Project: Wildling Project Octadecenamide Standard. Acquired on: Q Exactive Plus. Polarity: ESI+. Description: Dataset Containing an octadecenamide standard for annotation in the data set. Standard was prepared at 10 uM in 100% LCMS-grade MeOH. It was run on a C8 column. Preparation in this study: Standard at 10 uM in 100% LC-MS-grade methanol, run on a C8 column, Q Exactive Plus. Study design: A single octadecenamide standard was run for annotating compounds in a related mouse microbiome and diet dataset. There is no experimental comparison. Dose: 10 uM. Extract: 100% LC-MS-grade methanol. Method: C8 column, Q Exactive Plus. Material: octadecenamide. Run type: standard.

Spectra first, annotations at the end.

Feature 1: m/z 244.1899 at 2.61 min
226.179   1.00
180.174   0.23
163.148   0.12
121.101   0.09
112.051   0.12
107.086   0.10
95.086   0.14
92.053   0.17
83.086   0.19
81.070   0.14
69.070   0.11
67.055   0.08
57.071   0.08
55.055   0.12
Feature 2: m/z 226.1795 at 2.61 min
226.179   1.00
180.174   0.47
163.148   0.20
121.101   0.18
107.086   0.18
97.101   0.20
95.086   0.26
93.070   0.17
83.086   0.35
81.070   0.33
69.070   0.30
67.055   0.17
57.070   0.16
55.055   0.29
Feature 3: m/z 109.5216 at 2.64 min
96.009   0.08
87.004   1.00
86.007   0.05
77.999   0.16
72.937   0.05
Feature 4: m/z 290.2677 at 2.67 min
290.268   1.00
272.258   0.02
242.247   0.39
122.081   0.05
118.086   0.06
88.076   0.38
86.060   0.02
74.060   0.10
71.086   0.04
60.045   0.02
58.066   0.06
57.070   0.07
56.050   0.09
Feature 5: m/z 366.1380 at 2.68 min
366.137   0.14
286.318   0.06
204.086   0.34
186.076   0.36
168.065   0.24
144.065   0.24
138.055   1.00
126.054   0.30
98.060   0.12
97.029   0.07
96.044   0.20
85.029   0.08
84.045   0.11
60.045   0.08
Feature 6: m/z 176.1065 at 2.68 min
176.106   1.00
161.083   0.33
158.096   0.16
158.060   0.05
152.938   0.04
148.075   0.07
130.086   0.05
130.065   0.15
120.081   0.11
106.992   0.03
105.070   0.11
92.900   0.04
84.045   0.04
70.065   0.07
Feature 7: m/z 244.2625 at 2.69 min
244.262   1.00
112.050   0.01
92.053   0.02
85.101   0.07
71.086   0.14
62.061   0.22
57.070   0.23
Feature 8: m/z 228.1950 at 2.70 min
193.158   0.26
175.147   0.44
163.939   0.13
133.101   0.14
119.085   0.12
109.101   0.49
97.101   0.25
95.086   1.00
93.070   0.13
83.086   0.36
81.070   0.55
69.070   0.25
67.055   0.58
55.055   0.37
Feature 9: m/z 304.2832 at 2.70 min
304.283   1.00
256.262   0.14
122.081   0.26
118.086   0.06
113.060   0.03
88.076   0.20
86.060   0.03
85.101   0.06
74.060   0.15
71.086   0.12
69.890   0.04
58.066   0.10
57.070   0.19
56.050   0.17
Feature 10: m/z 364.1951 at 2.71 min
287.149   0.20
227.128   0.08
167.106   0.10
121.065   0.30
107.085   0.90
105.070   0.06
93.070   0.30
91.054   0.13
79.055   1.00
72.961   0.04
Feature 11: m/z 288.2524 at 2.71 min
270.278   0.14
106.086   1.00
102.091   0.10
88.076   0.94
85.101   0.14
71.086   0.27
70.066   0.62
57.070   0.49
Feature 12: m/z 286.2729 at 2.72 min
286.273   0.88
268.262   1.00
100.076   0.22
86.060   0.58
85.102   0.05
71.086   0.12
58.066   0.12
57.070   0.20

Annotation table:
1 (244.1899): Likely formula C13H25NO3 ([M+H]+, ion C13H26NO3+). Class: Fatty Acyls.
Possible structures for C13H25NO3 [M+H]+ (probability): 13-amino-13-oxotridecanoic acid, NC(=O)CCCCCCCCCCCC(=O)O (in silico), p=0.21; not listed, p=0.79
Fragment ions: m/z 226.179 C13H24NO2+ (H2O lost); m/z 180.174 C12H22N+ (CH2O2 + H2O lost); m/z 163.148 C12H19+ (CH7NO3 lost); m/z 121.101 C9H13+; m/z 107.086 C8H11+; m/z 95.086 C7H11+; m/z 83.086 C6H11+; m/z 81.070 C6H9+; m/z 69.070 C5H9+; m/z 67.055 C5H7+; m/z 57.071 C4H9+; m/z 55.055 C4H7+
2 (226.1795): Ion formula C13H24NO2+; adduct and structure open. May be an in-source fragment of 1.
Fragment ions: m/z 226.179 C13H24NO2+ precursor; m/z 180.174 C12H22N+ (CH2O2 lost); m/z 163.148 C12H19+ (CH5NO2 lost); m/z 121.101 C9H13+; m/z 107.086 C8H11+; m/z 97.101 C7H13+; m/z 95.086 C7H11+; m/z 93.070 C7H9+; m/z 83.086 C6H11+; m/z 81.070 C6H9+; m/z 69.070 C5H9+; m/z 67.055 C5H7+; m/z 57.070 C4H9+; m/z 55.055 C4H7+
3 (109.5216): Unassigned.
4 (290.2677): Ion formula C16H36NO3+; adduct and structure open. Class: Organonitrogen compounds.
Fragment ions: m/z 290.268 C16H36NO3+ precursor; m/z 272.258 C16H34NO2+ (H2O lost); m/z 242.247 C15H32NO+ (CH4O2 lost); m/z 122.081 C4H12NO3+; m/z 118.086 C5H12NO2+; m/z 88.076 C4H10NO+; m/z 86.060 C4H8NO+; m/z 74.060 C3H8NO+; m/z 71.086 C5H11+; m/z 60.045 C2H6NO+; m/z 58.066 C3H8N+; m/z 57.070 C4H9+; m/z 56.050 C3H6N+
5 (366.1380): Ion formula C14H24NO10+; adduct and structure open.
Fragment ions: m/z 366.137 C14H24NO10+ precursor; m/z 204.086 C8H14NO5+; m/z 186.076 C8H12NO4+; m/z 168.065 C8H10NO3+; m/z 144.065 C6H10NO3+; m/z 138.055 C7H8NO2+; m/z 126.054 C6H8NO2+; m/z 98.060 C5H8NO+; m/z 97.029 C5H5O2+; m/z 96.044 C5H6NO+; m/z 85.029 C4H5O2+; m/z 84.045 C4H6NO+; m/z 60.045 C2H6NO+
6 (176.1065): Likely formula C11H13NO ([M+H]+, ion C11H14NO+).
Possible structures for C11H13NO [M+H]+ (probability): P-Dimethylaminocinnamaldehyde, CN(C)c1ccc(C=CC=O)cc1, p=0.22; CC1C(=O)C2=C(C=CC=CN2)C1C (in silico), p=0.04; 9-methyl-5,7,8,9-tetrahydrocyclohepta[b]pyridin-6-one, CC1CCC(=O)Cc2cccnc21, p=0.03; not listed, p=0.71
Fragment ions: m/z 176.106 C11H14NO+ precursor; m/z 161.083 C10H11NO+•; m/z 158.096 C11H12N+ (H2O lost); m/z 148.075 C9H10NO+ (C2H4 lost); m/z 130.065 C9H8N+ (C2H6O lost); m/z 120.081 C8H10N+ (C3H4O lost); m/z 105.070 C8H9+ (C3H5NO lost); m/z 84.045 C4H6NO+ (C7H8 lost); m/z 70.065 C4H8N+
7 (244.2625): Ion formula C15H34NO+; adduct and structure open.
Fragment ions: m/z 244.262 C15H34NO+ precursor; m/z 85.101 C6H13+; m/z 71.086 C5H11+; m/z 62.061 C2H8NO+; m/z 57.070 C4H9+
8 (228.1950): Ion formula C13H26NO2+; adduct and structure open.
Fragment ions: m/z 193.158 C13H21O+ (H2O + NH3 lost); m/z 175.147 C13H19+ (2 H2O + NH3 lost); m/z 133.101 C10H13+ (C3H13NO2 lost); m/z 119.085 C9H11+; m/z 109.101 C8H13+; m/z 97.101 C7H13+; m/z 95.086 C7H11+; m/z 93.070 C7H9+; m/z 83.086 C6H11+; m/z 81.070 C6H9+; m/z 69.070 C5H9+; m/z 67.055 C5H7+; m/z 55.055 C4H7+
9 (304.2832): Ion formula C17H38NO3+; adduct and structure open.
Fragment ions: m/z 304.283 C17H38NO3+ precursor; m/z 256.262 C16H34NO+ (CH4O2 lost); m/z 122.081 C4H12NO3+; m/z 118.086 C5H12NO2+; m/z 113.060 C6H9O2+; m/z 88.076 C4H10NO+; m/z 86.060 C4H8NO+; m/z 85.101 C6H13+; m/z 74.060 C3H8NO+; m/z 71.086 C5H11+; m/z 58.066 C3H8N+; m/z 57.070 C4H9+; m/z 56.050 C3H6N+
10 (364.1951): Likely formula C16H26O8 ([M+NH4]+, ion C16H30NO8+).
Possible structures for C16H26O8 [M+NH4]+ (probability): 3,6,8-triacetyloxyoctyl acetate, CC(=O)OCCC(CCC(CCOC(C)=O)OC(C)=O)OC(C)=O, p=0.20; [6-acetyloxy-2,5-bis(acetyloxymethyl)hexyl] acetate, CC(=O)OCC(CCC(COC(C)=O)COC(C)=O)COC(C)=O, p=0.08; 2,7,8-triacetyloxyoctyl acetate, CC(=O)OCC(CCCCC(COC(C)=O)OC(C)=O)OC(C)=O, p=0.04; (3,5,6-triacetyloxy-2-methylheptyl) acetate, CC(=O)OCC(C)C(CC(OC(C)=O)C(C)OC(C)=O)OC(C)=O, p=0.04; not listed, p=0.64
Fragment ions: m/z 287.149 C14H23O6+ (C2H7NO2 lost); m/z 227.128 C12H19O4+; m/z 167.106 C10H15O2+; m/z 121.065 C8H9O+; m/z 107.085 C8H11+; m/z 105.070 C8H9+; m/z 93.070 C7H9+; m/z 91.054 C7H7+; m/z 79.055 C6H7+
11 (288.2524): C16H33NO3, seen as [M+H]+. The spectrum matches Lauryl diethanolamide, CCCCCCCCCCCC(=O)N(CCO)CCO (MSI level 2). Branching and double-bond position are not determined by this spectrum.
Fragment ions: m/z 106.086 C4H12NO2+; m/z 88.076 C4H10NO+; m/z 71.086 C5H11+; m/z 70.066 C4H8N+; m/z 57.070 C4H9+
12 (286.2729): Likely formula C17H35NO2 ([M+H]+, ion C17H36NO2+).
Fragment ions: m/z 286.273 C17H36NO2+ precursor; m/z 268.262 C17H34NO+ (H2O lost); m/z 100.076 C5H10NO+; m/z 86.060 C4H8NO+; m/z 85.102 C6H13+; m/z 71.086 C5H11+; m/z 58.066 C3H8N+; m/z 57.070 C4H9+
